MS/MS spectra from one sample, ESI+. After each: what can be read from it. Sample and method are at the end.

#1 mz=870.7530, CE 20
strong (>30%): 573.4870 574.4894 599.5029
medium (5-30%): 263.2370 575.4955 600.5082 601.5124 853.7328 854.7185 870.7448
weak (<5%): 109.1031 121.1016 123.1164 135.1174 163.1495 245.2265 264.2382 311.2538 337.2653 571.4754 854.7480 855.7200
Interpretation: Lipid: TG 52:5 (C55H96O6, [M+NH4]+). Retention 486 s.
Peaks: m/z 263.2370 C18H31O+; m/z 571.4754 C37H63O4+; m/z 573.4870 C37H65O4+; m/z 599.5029 C39H67O4+; m/z 853.7328 C55H97O6+; m/z 854.7185 C54H96NO6+; m/z 870.7448 C55H100NO6+ precursor

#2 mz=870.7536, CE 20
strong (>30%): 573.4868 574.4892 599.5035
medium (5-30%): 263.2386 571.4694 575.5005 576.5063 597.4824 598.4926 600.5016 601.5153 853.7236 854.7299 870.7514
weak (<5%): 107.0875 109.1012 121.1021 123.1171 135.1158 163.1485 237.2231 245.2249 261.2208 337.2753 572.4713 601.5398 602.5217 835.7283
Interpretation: Composition C55H100NO6+; not identified further. Estimated probability 1.00. Retention 488 s.
Peaks: m/z 109.1012 C8H13+; m/z 123.1171 C9H15+; m/z 263.2386 C18H31O+; m/z 571.4694 C37H63O4+; m/z 573.4868 C37H65O4+; m/z 575.5005 C37H67O4+; m/z 599.5035 C39H67O4+; m/z 600.5016 C38H66NO4+; m/z 601.5153 C39H69O4+; m/z 853.7236 C55H97O6+; m/z 870.7514 C55H100NO6+ precursor

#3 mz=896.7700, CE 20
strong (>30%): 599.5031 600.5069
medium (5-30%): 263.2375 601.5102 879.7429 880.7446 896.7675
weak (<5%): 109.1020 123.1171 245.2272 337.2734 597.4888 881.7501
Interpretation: [M+NH4]+ of TG 54:6, C57H98O6 (rule-based lipid annotation). Retention 491 s.
Peaks: m/z 263.2375 C18H31O+; m/z 337.2734 C21H37O3+; m/z 599.5031 C39H67O4+; m/z 879.7429 C57H99O6+; m/z 880.7446 C56H98NO6+; m/z 896.7675 C57H102NO6+ precursor

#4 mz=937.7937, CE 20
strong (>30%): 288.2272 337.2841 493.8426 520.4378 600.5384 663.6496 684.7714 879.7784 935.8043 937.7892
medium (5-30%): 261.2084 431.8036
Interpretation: No confident match or formula. Retention 493 s.

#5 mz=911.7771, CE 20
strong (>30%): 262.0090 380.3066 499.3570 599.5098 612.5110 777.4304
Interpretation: Composition C57H103N2O6+; not identified further. This ion alone may not settle the call. Estimated probability 0.94. Retention 488 s.
Peaks: m/z 380.3066 C27H40O+•; m/z 499.3570 C35H47O2+

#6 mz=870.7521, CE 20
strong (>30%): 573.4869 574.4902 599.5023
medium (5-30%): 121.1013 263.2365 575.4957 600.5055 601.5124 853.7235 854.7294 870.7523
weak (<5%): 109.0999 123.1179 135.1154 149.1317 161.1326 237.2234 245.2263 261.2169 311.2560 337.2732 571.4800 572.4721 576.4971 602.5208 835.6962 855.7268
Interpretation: triacylglycerol; TG 52:5; C55H96O6; [M+NH4]+. Retention 486 s.
Peaks: m/z 121.1013 C9H13+; m/z 123.1179 C9H15+; m/z 263.2365 C18H31O+; m/z 573.4869 C37H65O4+; m/z 599.5023 C39H67O4+; m/z 853.7235 C55H97O6+; m/z 870.7523 C55H100NO6+ precursor

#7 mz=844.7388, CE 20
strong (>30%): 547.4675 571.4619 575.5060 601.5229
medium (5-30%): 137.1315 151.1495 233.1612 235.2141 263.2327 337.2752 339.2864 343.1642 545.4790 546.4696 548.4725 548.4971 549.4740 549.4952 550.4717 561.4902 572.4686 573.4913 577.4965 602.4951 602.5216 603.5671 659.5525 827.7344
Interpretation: Composition C53H98NO6+; not identified further. Class: Glycerolipids. Estimated probability 0.94. Retention 489 s.
Peaks: m/z 137.1315 C10H17+; m/z 337.2752 C21H37O3+; m/z 545.4790 C32H65O6+; m/z 546.4696 C31H64NO6+; m/z 561.4902 C36H65O4+; m/z 571.4619 C36H61NO4+•; m/z 572.4686 C36H62NO4+; m/z 573.4913 C37H65O4+; m/z 575.5060 C37H67O4+; m/z 601.5229 C39H69O4+; m/z 603.5671 C40H75O3+; m/z 659.5525 C41H73NO5+•; m/z 827.7344 C53H97NO5+•

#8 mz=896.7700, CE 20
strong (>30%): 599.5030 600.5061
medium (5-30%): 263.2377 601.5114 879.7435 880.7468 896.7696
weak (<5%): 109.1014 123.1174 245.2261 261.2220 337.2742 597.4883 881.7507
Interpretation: Lipid: TG 54:6 (C57H98O6, [M+NH4]+). Retention 490 s.
Peaks: m/z 263.2377 C18H31O+; m/z 337.2742 C21H37O3+; m/z 599.5030 C39H67O4+; m/z 879.7435 C57H99O6+; m/z 880.7468 C57H100O6+•; m/z 896.7696 C57H102NO6+ precursor

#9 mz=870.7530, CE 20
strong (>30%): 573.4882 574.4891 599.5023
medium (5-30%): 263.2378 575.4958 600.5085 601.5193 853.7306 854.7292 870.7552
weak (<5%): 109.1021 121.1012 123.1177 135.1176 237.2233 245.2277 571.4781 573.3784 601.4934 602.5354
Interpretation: Lipid: TG 52:5 (C55H96O6, [M+NH4]+). Retention 486 s.
Peaks: m/z 123.1177 C9H15+; m/z 263.2378 C18H31O+; m/z 573.4882 C37H65O4+; m/z 599.5023 C39H67O4+; m/z 601.5193 C39H69O4+; m/z 853.7306 C55H97O6+; m/z 870.7552 C55H100NO6+ precursor

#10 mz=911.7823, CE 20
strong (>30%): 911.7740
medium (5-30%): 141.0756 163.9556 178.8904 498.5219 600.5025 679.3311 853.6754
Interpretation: No annotation. Retention 493 s.

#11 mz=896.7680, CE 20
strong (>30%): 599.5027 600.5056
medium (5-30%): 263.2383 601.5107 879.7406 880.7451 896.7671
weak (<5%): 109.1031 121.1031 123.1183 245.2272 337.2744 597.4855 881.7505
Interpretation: Level 3: TG 54:6 | C57H98O6 | [M+NH4]+. Retention 492 s.
Peaks: m/z 263.2383 C18H31O+; m/z 599.5027 C39H67O4+; m/z 879.7406 C57H99O6+; m/z 896.7671 C57H102NO6+ precursor

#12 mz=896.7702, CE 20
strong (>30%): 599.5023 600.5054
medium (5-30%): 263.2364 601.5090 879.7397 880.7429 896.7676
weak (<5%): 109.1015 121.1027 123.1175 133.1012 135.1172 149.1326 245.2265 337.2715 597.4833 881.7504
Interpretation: Lipid: TG 54:6 (C57H98O6, [M+NH4]+). Retention 489 s.
Peaks: m/z 263.2364 C18H31O+; m/z 337.2715 C21H37O3+; m/z 599.5023 C39H67O4+; m/z 879.7397 C57H99O6+; m/z 880.7429 C56H98NO6+; m/z 896.7676 C57H102NO6+ precursor

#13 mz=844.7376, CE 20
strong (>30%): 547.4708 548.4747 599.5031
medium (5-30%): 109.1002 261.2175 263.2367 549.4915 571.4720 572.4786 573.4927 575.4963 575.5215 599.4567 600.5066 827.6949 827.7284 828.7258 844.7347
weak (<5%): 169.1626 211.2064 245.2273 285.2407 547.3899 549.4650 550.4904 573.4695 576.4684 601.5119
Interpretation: [M+NH4]+ of TG 50:4, C53H94O6 (rule-based lipid annotation). Retention 485 s.
Peaks: m/z 109.1002 C8H13+; m/z 211.2064 C14H27O+; m/z 245.2273 C18H29+; m/z 263.2367 C18H31O+; m/z 547.4708 C35H63O4+; m/z 549.4915 C35H65O4+; m/z 571.4720 C37H63O4+; m/z 575.5215 C34H71O6+; m/z 599.5031 C39H67O4+; m/z 844.7347 C53H98NO6+ precursor

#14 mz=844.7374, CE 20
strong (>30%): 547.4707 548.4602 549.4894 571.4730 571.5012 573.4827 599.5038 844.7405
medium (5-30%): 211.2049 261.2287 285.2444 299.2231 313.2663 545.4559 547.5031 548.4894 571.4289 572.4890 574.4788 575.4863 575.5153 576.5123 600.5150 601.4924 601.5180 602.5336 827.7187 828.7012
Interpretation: Composition C53H98NO6+; not identified further. Estimated probability 0.95. Retention 487 s.
Peaks: m/z 211.2049 C14H27O+; m/z 299.2231 C17H31O4+; m/z 545.4559 C35H61O4+; m/z 547.4707 C35H63O4+; m/z 548.4894 C31H66NO6+; m/z 549.4894 C35H65O4+; m/z 571.4730 C37H63O4+; m/z 572.4890 C33H66NO6+; m/z 576.5123 C37H68O4+•; m/z 599.5038 C39H67O4+; m/z 600.5150 C39H68O4+•; m/z 601.5180 C39H69O4+; m/z 602.5336 C35H72NO6+; m/z 844.7405 C53H98NO6+ precursor

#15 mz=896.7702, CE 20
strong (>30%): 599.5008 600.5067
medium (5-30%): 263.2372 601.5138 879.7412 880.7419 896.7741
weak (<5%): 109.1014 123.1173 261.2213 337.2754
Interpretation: Level 3: TG 54:6 | C57H98O6 | [M+NH4]+. Retention 488 s.
Peaks: m/z 263.2372 C18H31O+; m/z 599.5008 C39H67O4+; m/z 879.7412 C57H99O6+; m/z 896.7741 C57H102NO6+ precursor

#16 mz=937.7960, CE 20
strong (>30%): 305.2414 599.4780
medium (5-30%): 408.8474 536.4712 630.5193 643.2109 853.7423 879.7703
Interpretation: Composition C59H105N2O6+; not identified further. This ion alone may not settle the call. Estimated probability 0.90. Retention 491 s.
Peaks: m/z 536.4712 C36H60N2O+•; m/z 599.4780 C37H63N2O4+; m/z 630.5193 C40H70O5+•; m/z 879.7703 C57H101NO5+•

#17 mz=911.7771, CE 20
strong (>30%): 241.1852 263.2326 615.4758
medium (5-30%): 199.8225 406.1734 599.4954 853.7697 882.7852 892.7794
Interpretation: Composition C57H103N2O6+; not identified further. This ion alone may not settle the call. Estimated probability 0.92. Retention 489 s.
Peaks: m/z 263.2326 C13H31N2O3+; m/z 599.4954 C34H67N2O6+; m/z 615.4758 C37H63N2O5+; m/z 853.7697 C56H101O5+

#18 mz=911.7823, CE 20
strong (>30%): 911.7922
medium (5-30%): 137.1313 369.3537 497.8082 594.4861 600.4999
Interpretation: Unassigned. Retention 494 s.

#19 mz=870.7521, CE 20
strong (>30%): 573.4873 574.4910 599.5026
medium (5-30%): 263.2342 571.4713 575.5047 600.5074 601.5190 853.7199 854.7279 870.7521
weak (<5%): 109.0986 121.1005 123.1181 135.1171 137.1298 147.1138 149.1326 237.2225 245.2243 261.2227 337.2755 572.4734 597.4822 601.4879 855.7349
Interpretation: [M+NH4]+ of TG 52:5, C55H96O6 (rule-based lipid annotation). Retention 487 s.
Peaks: m/z 571.4713 C37H63O4+; m/z 573.4873 C37H65O4+; m/z 575.5047 C37H67O4+; m/z 599.5026 C39H67O4+; m/z 601.5190 C39H69O4+; m/z 854.7279 C54H96NO6+; m/z 870.7521 C55H100NO6+ precursor

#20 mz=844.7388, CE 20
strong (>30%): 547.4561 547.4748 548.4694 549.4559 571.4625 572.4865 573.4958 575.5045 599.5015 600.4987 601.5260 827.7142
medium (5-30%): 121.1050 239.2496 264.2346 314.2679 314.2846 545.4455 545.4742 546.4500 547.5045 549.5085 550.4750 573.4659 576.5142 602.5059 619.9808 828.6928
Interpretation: Composition C53H98NO6+; not identified further. Class: Glycerolipids. Estimated probability 0.98. Retention 488 s.
Peaks: m/z 314.2679 C18H36NO3+; m/z 314.2846 C22H36N+; m/z 545.4455 C34H59NO4+•; m/z 545.4742 C32H65O6+; m/z 546.4500 C34H60NO4+; m/z 547.4561 C34H61NO4+•; m/z 547.4748 C35H63O4+; m/z 548.4694 C34H62NO4+; m/z 571.4625 C36H61NO4+•; m/z 572.4865 C33H66NO6+; m/z 575.5045 C37H67O4+; m/z 576.5142 C37H68O4+•; m/z 599.5015 C39H67O4+; m/z 600.4987 C38H66NO4+; m/z 827.7142 C53H95O6+

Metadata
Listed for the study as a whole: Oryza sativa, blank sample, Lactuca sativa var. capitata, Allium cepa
Mass spectrometer: Waters Xevo G2 Q-Tof
This injection: tissue: seed; organism: Zea mays subsp. Mays
Study: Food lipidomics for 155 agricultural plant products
